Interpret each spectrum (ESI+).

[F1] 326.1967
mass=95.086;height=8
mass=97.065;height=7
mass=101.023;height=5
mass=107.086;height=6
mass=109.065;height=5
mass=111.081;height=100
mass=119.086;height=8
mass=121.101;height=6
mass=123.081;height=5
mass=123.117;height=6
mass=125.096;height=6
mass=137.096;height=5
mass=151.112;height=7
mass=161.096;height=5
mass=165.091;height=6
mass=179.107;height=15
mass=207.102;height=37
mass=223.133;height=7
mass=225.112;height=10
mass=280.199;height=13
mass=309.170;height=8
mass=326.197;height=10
Fragments: 225.112 C12H17O4+, 207.102 C12H15O3+, 179.107 C11H15O2+, 111.081 C7H11O+. Best ion formula, uncertain: C17H28NO5+. It comes off at 9.8 min.

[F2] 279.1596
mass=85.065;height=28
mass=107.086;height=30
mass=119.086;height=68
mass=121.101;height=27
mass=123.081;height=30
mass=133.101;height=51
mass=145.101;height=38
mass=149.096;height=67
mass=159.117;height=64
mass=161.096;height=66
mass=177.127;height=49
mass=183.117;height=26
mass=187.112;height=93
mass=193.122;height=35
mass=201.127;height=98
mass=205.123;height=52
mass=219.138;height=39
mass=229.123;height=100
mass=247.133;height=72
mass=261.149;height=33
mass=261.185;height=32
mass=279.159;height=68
Main product ions: 247.133 C15H19O3+, 229.123 C15H17O2+, 201.127 C14H17O+, 187.112 C13H15O+. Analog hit: artemisinin | CC1CCC2C(C)C(=O)OC3OC4(C)CCC1C32OO4 | [M+H-H2O]+ | delta +14.0157 | +CH2. 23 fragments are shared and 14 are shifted. Ion formula C16H23O4+. Suggests one more CH2 (methylated form or homolog). The scaffold is a hypothesis. It comes off at 9.8 min.

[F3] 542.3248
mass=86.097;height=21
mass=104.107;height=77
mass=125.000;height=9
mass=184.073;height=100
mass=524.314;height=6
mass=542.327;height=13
Level 3: LPC 20:5 | C28H48NO7P | [M+H]+. The chain is known only by its carbons and double bonds. It comes off at 9.8 min.

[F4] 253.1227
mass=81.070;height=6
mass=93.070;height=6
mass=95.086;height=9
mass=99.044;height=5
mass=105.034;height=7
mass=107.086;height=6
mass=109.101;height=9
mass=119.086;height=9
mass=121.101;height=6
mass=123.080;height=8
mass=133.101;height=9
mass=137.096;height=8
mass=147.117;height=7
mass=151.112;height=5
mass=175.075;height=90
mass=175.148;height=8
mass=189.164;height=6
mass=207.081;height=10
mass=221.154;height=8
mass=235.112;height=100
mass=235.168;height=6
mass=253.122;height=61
Ion C17H17O2+, likely [M+H]+ of C17H16O2; structure open. It comes off at 9.8 min.

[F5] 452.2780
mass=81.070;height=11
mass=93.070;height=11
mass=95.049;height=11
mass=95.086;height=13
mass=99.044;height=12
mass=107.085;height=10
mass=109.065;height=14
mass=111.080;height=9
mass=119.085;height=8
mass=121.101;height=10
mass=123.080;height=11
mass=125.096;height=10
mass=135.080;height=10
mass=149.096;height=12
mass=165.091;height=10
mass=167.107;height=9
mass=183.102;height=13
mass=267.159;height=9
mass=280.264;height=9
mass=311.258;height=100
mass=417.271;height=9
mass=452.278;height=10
Fragments: 311.258 C19H35O3+, 109.065 C7H9O+. Level 3: LPE 16:1 | C21H42NO7P | [M+H]+. The chain is known only by its carbons and double bonds. It comes off at 9.8 min.

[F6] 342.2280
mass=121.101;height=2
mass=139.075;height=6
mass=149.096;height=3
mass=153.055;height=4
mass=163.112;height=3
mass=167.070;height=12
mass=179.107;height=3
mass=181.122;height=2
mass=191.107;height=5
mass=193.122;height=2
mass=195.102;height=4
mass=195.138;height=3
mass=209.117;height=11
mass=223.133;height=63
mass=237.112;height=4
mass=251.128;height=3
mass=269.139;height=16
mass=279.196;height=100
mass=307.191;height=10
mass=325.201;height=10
Fragment formulas: 279.196 C17H27O3+, 223.133 C13H19O3+. Composition C18H32NO5+; not identified further. It comes off at 9.9 min.

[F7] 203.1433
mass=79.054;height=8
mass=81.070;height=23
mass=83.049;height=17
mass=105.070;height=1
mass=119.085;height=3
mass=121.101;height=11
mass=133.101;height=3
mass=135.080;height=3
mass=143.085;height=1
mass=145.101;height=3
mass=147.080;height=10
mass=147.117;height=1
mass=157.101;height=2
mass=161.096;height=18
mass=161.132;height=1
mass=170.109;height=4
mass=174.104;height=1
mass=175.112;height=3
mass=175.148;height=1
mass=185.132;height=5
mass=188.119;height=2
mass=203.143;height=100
Composition C14H19O+; not identified further. It comes off at 9.9 min.

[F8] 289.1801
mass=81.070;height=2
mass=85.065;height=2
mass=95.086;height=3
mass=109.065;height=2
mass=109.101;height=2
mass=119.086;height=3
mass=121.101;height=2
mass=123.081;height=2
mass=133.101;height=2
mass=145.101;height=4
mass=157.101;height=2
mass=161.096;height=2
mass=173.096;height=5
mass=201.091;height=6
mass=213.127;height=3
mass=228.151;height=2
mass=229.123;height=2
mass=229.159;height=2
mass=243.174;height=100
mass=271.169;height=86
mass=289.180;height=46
Ion C18H25O3+, likely [M+H]+ of C18H24O3; structure open. It comes off at 9.9 min.

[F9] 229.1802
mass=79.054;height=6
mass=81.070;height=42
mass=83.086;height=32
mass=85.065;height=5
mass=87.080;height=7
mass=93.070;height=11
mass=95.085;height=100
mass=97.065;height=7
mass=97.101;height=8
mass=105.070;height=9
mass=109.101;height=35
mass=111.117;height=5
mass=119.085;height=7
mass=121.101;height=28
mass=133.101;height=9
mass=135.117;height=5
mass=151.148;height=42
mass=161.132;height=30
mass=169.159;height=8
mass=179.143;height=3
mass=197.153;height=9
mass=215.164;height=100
Ion C13H25O3+, likely [M+H]+ of C13H24O3; structure open. Likely class: Fatty Acyls. It comes off at 9.9 min.

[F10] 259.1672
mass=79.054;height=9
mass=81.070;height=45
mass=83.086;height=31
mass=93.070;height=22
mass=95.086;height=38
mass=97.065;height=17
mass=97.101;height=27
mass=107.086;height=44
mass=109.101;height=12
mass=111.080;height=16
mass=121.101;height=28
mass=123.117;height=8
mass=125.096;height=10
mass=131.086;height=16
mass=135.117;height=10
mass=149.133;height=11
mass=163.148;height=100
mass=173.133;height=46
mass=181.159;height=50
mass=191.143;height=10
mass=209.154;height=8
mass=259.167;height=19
Ion C15H24NaO2+, likely [M+Na]+ of C15H24O2; structure open. It comes off at 9.9 min.

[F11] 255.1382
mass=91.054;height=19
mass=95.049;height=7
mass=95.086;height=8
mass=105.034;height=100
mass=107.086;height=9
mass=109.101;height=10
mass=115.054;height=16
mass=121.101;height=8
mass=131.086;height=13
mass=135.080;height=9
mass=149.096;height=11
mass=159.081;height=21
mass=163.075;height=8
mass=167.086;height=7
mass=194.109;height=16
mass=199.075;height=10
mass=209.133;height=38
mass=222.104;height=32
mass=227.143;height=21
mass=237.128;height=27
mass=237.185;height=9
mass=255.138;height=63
Composition C17H19O2+; not identified further. It comes off at 9.9 min.

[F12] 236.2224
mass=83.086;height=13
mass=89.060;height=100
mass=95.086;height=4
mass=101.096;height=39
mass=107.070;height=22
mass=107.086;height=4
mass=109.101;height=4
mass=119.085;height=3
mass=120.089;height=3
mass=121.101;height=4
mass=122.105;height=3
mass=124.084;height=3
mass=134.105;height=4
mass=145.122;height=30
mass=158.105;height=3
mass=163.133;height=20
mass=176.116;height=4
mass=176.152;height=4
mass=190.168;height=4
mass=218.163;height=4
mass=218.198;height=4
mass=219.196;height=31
Ion C12H30NO3+, likely [M+NH4]+ of C12H26O3; structure open. Likely class: Organooxygen compounds. It comes off at 10.0 min.
Candidates for C12H26O3 [M+NH4]+, with the chance of each: 50% 1-[2-(2-butoxyethoxy)ethoxy]butane, CCCCOCCOCCOCCCC | 50% something else

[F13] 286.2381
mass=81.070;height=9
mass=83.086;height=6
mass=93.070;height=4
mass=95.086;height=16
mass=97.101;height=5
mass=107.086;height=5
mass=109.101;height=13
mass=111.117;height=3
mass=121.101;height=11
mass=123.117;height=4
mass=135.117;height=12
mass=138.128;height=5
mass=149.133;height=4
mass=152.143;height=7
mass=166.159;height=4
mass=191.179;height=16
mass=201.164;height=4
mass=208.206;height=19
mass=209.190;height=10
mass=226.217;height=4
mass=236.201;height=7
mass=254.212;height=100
Fragments: 254.212 C15H28NO2+, 208.206 C14H26N+, 95.086 C7H11+. Ion C16H32NO3+, likely [M+H]+ of C16H31NO3; structure open. It comes off at 10.0 min.

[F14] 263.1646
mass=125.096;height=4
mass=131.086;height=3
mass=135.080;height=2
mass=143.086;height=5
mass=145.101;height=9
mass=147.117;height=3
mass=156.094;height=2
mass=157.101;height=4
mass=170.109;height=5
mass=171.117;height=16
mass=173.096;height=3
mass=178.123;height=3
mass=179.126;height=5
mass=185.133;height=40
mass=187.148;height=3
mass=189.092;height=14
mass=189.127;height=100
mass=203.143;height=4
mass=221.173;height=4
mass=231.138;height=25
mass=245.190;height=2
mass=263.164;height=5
Composition C16H23O3+; not identified further. It comes off at 10.0 min.

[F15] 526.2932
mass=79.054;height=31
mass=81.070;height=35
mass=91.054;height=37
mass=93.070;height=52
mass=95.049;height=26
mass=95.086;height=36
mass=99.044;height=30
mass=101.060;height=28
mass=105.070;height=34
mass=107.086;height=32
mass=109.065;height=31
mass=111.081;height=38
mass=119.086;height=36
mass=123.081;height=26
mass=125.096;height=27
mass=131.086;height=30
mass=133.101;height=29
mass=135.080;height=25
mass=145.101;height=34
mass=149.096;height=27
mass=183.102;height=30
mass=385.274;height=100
Main product ions: 385.274 C25H37O3+, 119.086 C9H11+, 111.081 C7H11O+, 95.086 C7H11+, 93.070 C7H9+, 91.054 C7H7+. [M+H]+ of LPE 22:6, C27H44NO7P (rule-based lipid annotation). It comes off at 10.0 min.

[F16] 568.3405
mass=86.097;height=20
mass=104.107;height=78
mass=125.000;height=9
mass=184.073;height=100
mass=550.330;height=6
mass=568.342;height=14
Main product ions: 184.073 C5H15NO4P+, 104.107 C5H14NO+, 86.097 C5H12N+. Lipid: LPC 22:6 (C30H50NO7P, [M+H]+). The chain is known only by its carbons and double bonds. It comes off at 10.0 min.

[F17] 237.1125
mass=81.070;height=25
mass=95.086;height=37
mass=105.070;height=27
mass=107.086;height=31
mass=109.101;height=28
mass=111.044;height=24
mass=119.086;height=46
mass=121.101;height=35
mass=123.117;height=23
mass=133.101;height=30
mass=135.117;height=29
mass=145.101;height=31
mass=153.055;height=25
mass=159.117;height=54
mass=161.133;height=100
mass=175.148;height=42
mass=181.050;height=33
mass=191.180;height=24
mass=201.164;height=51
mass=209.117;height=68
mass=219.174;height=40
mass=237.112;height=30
Composition C13H17O4+; not identified further. It comes off at 10.1 min.

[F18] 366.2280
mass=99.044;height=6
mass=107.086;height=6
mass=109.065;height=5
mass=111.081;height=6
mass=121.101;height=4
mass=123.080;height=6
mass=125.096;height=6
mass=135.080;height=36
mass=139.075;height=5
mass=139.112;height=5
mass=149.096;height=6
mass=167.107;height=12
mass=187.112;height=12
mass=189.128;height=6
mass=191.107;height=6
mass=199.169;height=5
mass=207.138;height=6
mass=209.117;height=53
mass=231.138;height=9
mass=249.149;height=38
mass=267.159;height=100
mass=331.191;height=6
Fragment formulas: 267.159 C15H23O4+, 209.117 C12H17O3+. Composition C20H32NO5+; not identified further. It comes off at 10.1 min.

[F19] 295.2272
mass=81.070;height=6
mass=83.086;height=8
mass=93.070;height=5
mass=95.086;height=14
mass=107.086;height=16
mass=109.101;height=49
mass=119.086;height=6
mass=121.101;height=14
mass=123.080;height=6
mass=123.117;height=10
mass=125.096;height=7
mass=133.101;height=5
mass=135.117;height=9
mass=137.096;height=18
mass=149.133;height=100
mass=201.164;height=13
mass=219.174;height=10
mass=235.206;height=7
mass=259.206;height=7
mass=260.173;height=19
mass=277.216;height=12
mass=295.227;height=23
Composition C18H31O3+; not identified further. It comes off at 10.1 min.

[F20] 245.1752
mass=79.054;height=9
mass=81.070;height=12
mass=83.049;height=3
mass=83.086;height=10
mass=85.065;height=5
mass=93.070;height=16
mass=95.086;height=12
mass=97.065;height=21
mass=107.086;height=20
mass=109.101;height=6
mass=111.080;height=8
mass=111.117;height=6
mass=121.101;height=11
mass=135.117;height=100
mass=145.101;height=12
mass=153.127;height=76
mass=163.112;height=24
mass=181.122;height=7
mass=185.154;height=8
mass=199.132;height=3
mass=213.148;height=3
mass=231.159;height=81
Ion C13H25O4+, likely [M+H]+ of C13H24O4; structure open. Likely class: Fatty Acyls. It comes off at 10.2 min.
Candidates for C13H24O4 [M+H]+, with the chance of each: 14% Dimethyl undecanedioate, COC(=O)CCCCCCCCCC(=O)OC | 4% 12-methoxy-12-oxododecanoic acid, COC(=O)CCCCCCCCCCC(=O)O | 82% something else

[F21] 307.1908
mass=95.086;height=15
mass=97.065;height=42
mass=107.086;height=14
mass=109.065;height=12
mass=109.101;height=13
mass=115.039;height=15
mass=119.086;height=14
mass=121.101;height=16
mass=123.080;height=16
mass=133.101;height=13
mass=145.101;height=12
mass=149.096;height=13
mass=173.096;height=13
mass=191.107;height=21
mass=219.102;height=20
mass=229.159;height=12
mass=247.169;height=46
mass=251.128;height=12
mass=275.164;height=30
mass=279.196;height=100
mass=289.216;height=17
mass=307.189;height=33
Composition C18H27O4+; not identified further. It comes off at 10.2 min.

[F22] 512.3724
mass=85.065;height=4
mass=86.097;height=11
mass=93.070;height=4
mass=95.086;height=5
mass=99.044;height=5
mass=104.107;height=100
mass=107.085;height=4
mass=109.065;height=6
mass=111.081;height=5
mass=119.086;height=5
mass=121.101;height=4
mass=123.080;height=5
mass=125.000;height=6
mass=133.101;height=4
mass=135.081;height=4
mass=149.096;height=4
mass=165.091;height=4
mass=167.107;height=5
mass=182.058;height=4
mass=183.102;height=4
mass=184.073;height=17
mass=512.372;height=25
Composition C25H55NO7P+; not identified further. Likely class: Glycerophospholipids. It comes off at 10.2 min.

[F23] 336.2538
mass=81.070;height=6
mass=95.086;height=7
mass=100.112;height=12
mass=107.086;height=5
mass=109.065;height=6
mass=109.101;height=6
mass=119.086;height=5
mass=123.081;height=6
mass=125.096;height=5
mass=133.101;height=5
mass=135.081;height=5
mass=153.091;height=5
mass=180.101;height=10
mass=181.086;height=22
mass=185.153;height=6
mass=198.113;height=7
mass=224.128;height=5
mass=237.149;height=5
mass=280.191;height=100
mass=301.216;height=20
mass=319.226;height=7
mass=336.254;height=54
Composition C20H34NO3+; not identified further. It comes off at 10.2 min.

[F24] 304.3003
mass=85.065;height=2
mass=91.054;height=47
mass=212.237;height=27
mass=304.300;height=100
Main product ions: 212.237 C14H30N+, 91.054 C7H7+. Composition C21H38N+; not identified further. Likely class: Benzene and substituted derivatives. It comes off at 10.2 min.

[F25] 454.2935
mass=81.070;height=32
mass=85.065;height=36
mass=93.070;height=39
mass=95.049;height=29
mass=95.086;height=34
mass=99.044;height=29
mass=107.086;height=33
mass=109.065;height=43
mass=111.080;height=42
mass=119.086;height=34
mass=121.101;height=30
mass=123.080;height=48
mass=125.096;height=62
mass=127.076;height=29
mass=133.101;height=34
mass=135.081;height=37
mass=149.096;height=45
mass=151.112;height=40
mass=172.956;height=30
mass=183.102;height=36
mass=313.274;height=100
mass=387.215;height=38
Level 3: LPE 16:0 | C21H44NO7P | [M+H]+. It comes off at 10.2 min.

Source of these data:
Source given for the study: environmental samples
MS platform: Q Exactive
Preparation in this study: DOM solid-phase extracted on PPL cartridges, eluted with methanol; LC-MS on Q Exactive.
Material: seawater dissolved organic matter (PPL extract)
Setting: water depth 2 m
Extract: PPL solid-phase extraction, methanol
Dataset: DOM - Patagonia Fjord
Keywords: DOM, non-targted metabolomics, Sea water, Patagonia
